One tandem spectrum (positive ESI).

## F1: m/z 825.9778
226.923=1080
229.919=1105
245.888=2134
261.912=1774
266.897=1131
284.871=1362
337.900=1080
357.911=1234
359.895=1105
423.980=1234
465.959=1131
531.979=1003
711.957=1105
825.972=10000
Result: No annotation. tR 386 s.

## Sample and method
Organism or sample type: Staphylococcus aureus
MS platform: maXis
This injection: extract: ethyl acetate/methanol 50/50, SPE Oasis HLB; clinical group: atopic dermatitis; material: bacterial isolate extract
Title: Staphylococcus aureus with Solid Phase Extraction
Keywords: metabolomics, LC-MS
